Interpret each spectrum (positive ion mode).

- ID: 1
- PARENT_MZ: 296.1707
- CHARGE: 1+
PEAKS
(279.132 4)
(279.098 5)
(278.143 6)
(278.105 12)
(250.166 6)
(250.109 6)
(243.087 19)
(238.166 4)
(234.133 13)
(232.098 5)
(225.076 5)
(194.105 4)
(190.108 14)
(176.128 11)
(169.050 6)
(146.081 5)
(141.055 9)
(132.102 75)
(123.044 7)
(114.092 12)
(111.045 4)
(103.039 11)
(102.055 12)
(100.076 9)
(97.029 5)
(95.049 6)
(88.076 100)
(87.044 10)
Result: The ion is C12H26NO7+. Likely class: Carboxylic acids and derivatives. tR 1.1 min.
Assigned peaks: 87.044 = C4H7O2+; 88.076 = C4H10NO+; 95.049 = C6H7O+; 97.029 = C5H5O2+ loss of C7H21NO5; 100.076 = C5H10NO+ loss of C7H16O6; 102.055 = C4H8NO2+ loss of C8H18O5; 103.039 = C4H7O3+ loss of C8H19NO4; 111.045 = C6H7O2+ loss of C6H19NO5; 114.092 = C6H12NO+ loss of C6H14O6; 123.044 = C7H7O2+ loss of C5H19NO5; 132.102 = C6H14NO2+ loss of C6H12O5; 141.055 = C7H9O3+ loss of C5H17NO4; 146.081 = C6H12NO3+ loss of C6H14O4; 176.128 = C8H18NO3+ loss of C4H8O4; 190.108 = C8H16NO4+ loss of C4H10O3; 234.133 = C10H20NO5+ loss of C2H6O2; 238.166 = C10H24NO5+ loss of C2H2O2; 250.166 = C11H24NO5+ loss of CH2O2

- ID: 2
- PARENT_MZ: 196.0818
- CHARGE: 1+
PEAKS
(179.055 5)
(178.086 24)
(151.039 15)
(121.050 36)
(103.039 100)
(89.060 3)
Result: C6H14NO6+; most likely C6H10O6 as [M+NH4]+. No structure assigned. Likely class: Carboxylic acids and derivatives. tR 1.1 min.
Assigned peaks: 103.039 = C4H7O3+ loss of C2H7NO3; 121.050 = C4H9O4+ loss of C2H5NO2; 179.055 = C6H11O6+ loss of NH3
Structure candidates for C6H10O6 [M+NH4]+, most likely first: 2-(2-hydroxyacetyl)oxyethyl 2-hydroxyacetate, O=C(CO)OCCOC(=O)CO: 24%; other: 76%

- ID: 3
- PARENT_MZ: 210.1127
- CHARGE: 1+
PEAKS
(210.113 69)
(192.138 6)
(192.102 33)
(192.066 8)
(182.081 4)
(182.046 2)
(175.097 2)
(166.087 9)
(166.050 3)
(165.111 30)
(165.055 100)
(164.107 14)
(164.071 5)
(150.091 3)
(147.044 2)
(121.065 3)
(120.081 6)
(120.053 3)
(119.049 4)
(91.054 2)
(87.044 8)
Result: The ion is C11H16NO3+. tR 1.3 min.
Assigned peaks: 87.044 = C4H7O2+ loss of C7H9NO; 120.081 = C8H10N+ loss of C3H6O3; 164.071 = C9H10NO2+ loss of C2H6O; 164.107 = C10H14NO+ loss of CH2O2; 165.055 = C9H9O3+ loss of C2H7N; 166.087 = C9H12NO2+ loss of C2H4O; 182.081 = C9H12NO3+ loss of C2H4; 192.102 = C11H14NO2+ loss of H2O; 210.113 = C11H16NO3+ precursor

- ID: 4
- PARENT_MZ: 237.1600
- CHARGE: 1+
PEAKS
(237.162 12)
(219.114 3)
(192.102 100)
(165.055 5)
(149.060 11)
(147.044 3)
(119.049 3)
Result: C13H21N2O2+; most likely C13H20N2O2 as [M+H]+. No structure assigned. tR 1.6 min.
Assigned peaks: 149.060 = C9H9O2+ loss of C4H12N2; 192.102 = C11H14NO2+ loss of C2H7N; 237.162 = C13H21N2O2+ precursor

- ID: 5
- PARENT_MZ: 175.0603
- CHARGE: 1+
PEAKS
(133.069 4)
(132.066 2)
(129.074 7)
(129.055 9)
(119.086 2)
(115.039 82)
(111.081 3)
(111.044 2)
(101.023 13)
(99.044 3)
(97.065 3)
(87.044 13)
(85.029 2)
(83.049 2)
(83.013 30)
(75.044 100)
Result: The ion is C7H11O5+. tR 1.7 min.
Assigned peaks: 75.044 = C3H7O2+ loss of C4H4O3; 83.013 = C4H3O2+ loss of C3H8O3; 87.044 = C4H7O2+ loss of C3H4O3; 101.023 = C4H5O3+ loss of C3H6O2; 115.039 = C5H7O3+ loss of C2H4O2; 129.055 = C6H9O3+ loss of CH2O2

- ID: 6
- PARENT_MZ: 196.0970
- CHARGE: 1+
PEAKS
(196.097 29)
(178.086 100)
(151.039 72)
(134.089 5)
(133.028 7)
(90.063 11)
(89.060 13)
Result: The ion is C10H14NO3+. tR 1.7 min.
Assigned peaks: 89.060 = C4H9O2+ loss of C6H5NO; 133.028 = C8H5O2+ loss of C2H9NO; 151.039 = C8H7O3+ loss of C2H7N; 178.086 = C10H12NO2+ loss of H2O; 196.097 = C10H14NO3+ precursor

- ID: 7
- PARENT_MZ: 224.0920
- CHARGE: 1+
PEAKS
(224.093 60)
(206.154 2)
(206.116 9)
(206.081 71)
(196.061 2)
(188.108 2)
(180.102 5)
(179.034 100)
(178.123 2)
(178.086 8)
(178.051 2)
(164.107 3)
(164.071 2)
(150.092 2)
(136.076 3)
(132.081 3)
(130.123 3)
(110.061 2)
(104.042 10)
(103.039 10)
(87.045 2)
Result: The ion is C11H14NO4+. tR 1.7 min.
Assigned peaks: 103.039 = C4H7O3+ loss of C7H7NO; 178.086 = C10H12NO2+ loss of CH2O2; 179.034 = C9H7O4+ loss of C2H7N; 180.102 = C10H14NO2+ loss of CO2; 206.081 = C11H12NO3+ loss of H2O; 224.093 = C11H14NO4+ precursor

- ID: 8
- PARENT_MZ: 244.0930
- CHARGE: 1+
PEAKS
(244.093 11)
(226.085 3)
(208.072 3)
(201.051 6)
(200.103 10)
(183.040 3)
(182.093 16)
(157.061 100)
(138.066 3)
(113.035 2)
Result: C9H14N3O5+; most likely C9H13N3O5 as [M+H]+. No structure assigned. tR 1.8 min.
Assigned peaks: 157.061 = C6H9N2O3+ loss of C3H5NO2; 182.093 = C8H12N3O2+ loss of CH2O3; 200.103 = C8H14N3O3+ loss of CO2; 201.051 = C7H9N2O5+ loss of C2H5N; 244.093 = C9H14N3O5+ precursor

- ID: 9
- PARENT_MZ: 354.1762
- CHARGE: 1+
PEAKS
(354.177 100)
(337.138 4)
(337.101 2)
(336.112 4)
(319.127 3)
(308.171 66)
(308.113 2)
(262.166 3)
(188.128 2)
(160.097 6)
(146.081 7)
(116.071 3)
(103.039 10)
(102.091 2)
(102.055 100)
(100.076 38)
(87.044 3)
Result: Ion formula probably C14H28NO9+. tR 2.2 min.
Assigned peaks: 100.076 = C5H10NO+; 102.055 = C4H8NO2+; 103.039 = C4H7O3+; 146.081 = C6H12NO3+; 160.097 = C7H14NO3+ loss of C7H14O6; 308.171 = C13H26NO7+ loss of CH2O2; 354.177 = C14H28NO9+ precursor

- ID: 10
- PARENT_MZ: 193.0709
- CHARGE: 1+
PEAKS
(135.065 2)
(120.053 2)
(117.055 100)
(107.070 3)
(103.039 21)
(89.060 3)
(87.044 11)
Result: C7H13O6+; most likely C7H12O6 as [M+H]+. No structure assigned. tR 2.3 min.
Assigned peaks: 87.044 = C4H7O2+ loss of C3H6O4; 103.039 = C4H7O3+ loss of C3H6O3; 117.055 = C5H9O3+ loss of C2H4O3

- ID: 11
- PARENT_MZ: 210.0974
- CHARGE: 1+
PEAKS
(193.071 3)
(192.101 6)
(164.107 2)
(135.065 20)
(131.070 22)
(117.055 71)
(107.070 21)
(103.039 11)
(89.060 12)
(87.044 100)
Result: C7H16NO6+; most likely C7H12O6 as [M+NH4]+. No structure assigned. tR 2.4 min.
Assigned peaks: 87.044 = C4H7O2+ loss of C3H9NO4; 89.060 = C4H9O2+ loss of C3H7NO4; 103.039 = C4H7O3+ loss of C3H9NO3; 107.070 = C4H11O3+ loss of C3H5NO3; 117.055 = C5H9O3+ loss of C2H7NO3; 131.070 = C6H11O3+ loss of CH5NO3; 135.065 = C5H11O4+ loss of C2H5NO2

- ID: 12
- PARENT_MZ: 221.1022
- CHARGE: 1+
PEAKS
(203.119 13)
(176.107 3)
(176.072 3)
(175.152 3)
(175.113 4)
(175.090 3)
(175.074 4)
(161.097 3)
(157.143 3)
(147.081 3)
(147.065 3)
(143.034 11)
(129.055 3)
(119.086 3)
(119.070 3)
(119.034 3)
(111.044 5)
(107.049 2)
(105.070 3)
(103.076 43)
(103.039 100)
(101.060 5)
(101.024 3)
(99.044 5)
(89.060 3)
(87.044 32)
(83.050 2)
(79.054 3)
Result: The ion is C9H17O6+. tR 2.6 min.
Assigned peaks: 87.044 = C4H7O2+ loss of C5H10O4; 99.044 = C5H7O2+ loss of C4H10O4; 101.060 = C5H9O2+ loss of C4H8O4; 103.039 = C4H7O3+ loss of C5H10O3; 103.076 = C5H11O2+ loss of C4H6O4; 111.044 = C6H7O2+ loss of C3H10O4; 143.034 = C6H7O4+ loss of C3H10O2

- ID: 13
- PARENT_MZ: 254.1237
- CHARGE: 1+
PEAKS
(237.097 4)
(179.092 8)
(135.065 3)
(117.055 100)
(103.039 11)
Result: C9H20NO7+; most likely C9H16O7 as [M+NH4]+. No structure assigned. tR 2.7 min.
Assigned peaks: 103.039 = C4H7O3+ loss of C5H13NO4; 117.055 = C5H9O3+ loss of C4H11NO4; 179.092 = C7H15O5+ loss of C2H5NO2

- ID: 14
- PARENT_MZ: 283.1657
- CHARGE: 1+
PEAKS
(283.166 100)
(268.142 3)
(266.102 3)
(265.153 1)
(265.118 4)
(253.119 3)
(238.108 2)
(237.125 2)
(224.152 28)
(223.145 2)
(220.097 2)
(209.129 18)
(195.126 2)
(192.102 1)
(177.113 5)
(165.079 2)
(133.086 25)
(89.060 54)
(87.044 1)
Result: Ion formula probably C14H23N2O4+. Another ion of the same compound would help confirm this. tR 2.7 min.
Assigned peaks: 209.129 = C11H17N2O2+ loss of C3H6O2; 224.152 = C12H20N2O2+•; 253.119 = C12H17N2O4+ loss of C2H6; 283.166 = C14H23N2O4+ precursor

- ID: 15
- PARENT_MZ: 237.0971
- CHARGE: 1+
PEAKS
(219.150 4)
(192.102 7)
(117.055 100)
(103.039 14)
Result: C9H17O7+; most likely C9H16O7 as [M+H]+. No structure assigned. Likely class: Carboxylic acids and derivatives. tR 2.9 min.
Assigned peaks: 103.039 = C4H7O3+ loss of C5H10O4; 117.055 = C5H9O3+ loss of C4H8O4

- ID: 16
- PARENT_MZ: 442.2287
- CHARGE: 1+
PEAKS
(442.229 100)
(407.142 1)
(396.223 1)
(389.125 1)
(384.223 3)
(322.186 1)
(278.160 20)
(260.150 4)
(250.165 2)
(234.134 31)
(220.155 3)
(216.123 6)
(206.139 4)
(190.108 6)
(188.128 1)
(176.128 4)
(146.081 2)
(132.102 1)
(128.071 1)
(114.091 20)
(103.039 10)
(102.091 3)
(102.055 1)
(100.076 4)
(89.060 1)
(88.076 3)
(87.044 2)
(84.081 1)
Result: Ion formula probably C18H36NO11+. Another ion of the same compound would help confirm this. tR 2.9 min.
Assigned peaks: 84.081 = C5H10N+; 87.044 = C4H7O2+; 88.076 = C4H10NO+; 100.076 = C5H10NO+; 102.091 = C5H12NO+; 103.039 = C4H7O3+; 114.091 = C6H12NO+; 146.081 = C6H12NO3+; 176.128 = C8H18NO3+; 190.108 = C8H16NO4+; 206.139 = C9H20NO4+; 216.123 = C10H18NO4+; 220.155 = C10H22NO4+; 234.134 = C10H20NO5+; 250.165 = C11H24NO5+ loss of C7H12O6; 260.150 = C12H22NO5+ loss of C6H14O6; 278.160 = C12H24NO6+ loss of C6H12O5; 384.223 = C16H34NO9+ loss of C2H2O2; 442.229 = C18H36NO11+ precursor

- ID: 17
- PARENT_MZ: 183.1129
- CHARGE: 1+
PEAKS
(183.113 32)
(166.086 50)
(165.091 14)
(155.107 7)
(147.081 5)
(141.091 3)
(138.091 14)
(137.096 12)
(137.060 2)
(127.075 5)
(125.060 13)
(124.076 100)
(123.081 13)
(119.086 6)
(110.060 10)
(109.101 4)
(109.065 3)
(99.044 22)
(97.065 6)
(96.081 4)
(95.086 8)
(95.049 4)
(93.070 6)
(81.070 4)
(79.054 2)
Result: C9H15N2O2+; most likely C9H14N2O2 as [M+H]+. No structure assigned. tR 3.1 min.
Assigned peaks: 81.070 = C6H9+ loss of C3H6N2O2; 93.070 = C7H9+ loss of C2H6N2O2; 95.086 = C7H11+ loss of C2H4N2O2; 96.081 = C6H10N+ loss of C3H5NO2; 97.065 = C6H9O+ loss of C3H6N2O; 99.044 = C5H7O2+ loss of C4H8N2; 110.060 = C6H8NO+ loss of C3H7NO; 123.081 = C8H11O+ loss of CH4N2O; 124.076 = C7H10NO+ loss of C2H5NO; 125.060 = C7H9O2+ loss of C2H6N2; 127.075 = C7H11O2+ loss of C2H4N2; 138.091 = C8H12NO+ loss of CH3NO; 166.086 = C9H12NO2+ loss of NH3; 183.113 = C9H15N2O2+ precursor

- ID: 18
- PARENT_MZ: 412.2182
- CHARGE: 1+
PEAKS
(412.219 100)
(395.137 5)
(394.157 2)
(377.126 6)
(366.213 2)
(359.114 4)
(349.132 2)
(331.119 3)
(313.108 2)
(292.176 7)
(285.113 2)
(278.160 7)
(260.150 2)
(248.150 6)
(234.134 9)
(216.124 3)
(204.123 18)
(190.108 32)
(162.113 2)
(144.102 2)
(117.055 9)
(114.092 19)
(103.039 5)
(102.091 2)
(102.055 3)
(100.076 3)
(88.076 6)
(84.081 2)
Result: C17H34NO10+; most likely C17H33NO10 as [M+H]+. No structure assigned. Likely class: Carboxylic acids and derivatives. tR 3.2 min.
Assigned peaks: 84.081 = C5H10N+; 88.076 = C4H10NO+; 100.076 = C5H10NO+; 102.055 = C4H8NO2+; 102.091 = C5H12NO+; 103.039 = C4H7O3+; 114.092 = C6H12NO+; 117.055 = C5H9O3+; 144.102 = C7H14NO2+; 162.113 = C7H16NO3+; 190.108 = C8H16NO4+; 204.123 = C9H18NO4+; 216.124 = C10H18NO4+ loss of C7H16O6; 234.134 = C10H20NO5+ loss of C7H14O5; 248.150 = C11H22NO5+ loss of C6H12O5; 260.150 = C12H22NO5+ loss of C5H12O5; 278.160 = C12H24NO6+ loss of C5H10O4; 292.176 = C13H26NO6+ loss of C4H8O4; 366.213 = C16H32NO8+ loss of CH2O2; 412.219 = C17H34NO10+ precursor

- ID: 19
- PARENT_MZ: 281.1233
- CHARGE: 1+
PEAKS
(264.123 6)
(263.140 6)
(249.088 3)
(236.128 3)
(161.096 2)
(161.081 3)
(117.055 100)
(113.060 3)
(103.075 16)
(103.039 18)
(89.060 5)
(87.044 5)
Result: C11H21O8+; most likely C11H20O8 as [M+H]+. No structure assigned. tR 3.5 min.
Assigned peaks: 87.044 = C4H7O2+ loss of C7H14O6; 89.060 = C4H9O2+ loss of C7H12O6; 103.039 = C4H7O3+ loss of C7H14O5; 103.075 = C5H11O2+ loss of C6H10O6; 117.055 = C5H9O3+ loss of C6H12O5
Structure candidates for C11H20O8 [M+H]+, most likely first: COC(=O)COCCOCCOCCOCC(=O)O: 51%; other: 49%

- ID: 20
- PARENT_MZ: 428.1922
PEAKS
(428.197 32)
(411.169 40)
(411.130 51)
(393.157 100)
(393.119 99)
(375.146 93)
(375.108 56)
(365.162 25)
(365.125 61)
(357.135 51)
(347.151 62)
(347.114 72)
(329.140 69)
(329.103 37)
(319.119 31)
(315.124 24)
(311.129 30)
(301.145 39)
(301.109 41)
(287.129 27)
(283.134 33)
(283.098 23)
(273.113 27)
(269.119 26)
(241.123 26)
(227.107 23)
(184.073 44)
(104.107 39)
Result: Unknown. tR 4.1 min.

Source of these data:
Source given for the study: environmental samples
Acquired on: Q Exactive
Study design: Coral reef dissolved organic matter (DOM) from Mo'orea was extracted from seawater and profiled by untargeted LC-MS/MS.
Material: seawater DOM (PPL extract)
Setting: coral reef, Mo'orea
Method: Q Exactive LC-MS/MS, PPL extract
Data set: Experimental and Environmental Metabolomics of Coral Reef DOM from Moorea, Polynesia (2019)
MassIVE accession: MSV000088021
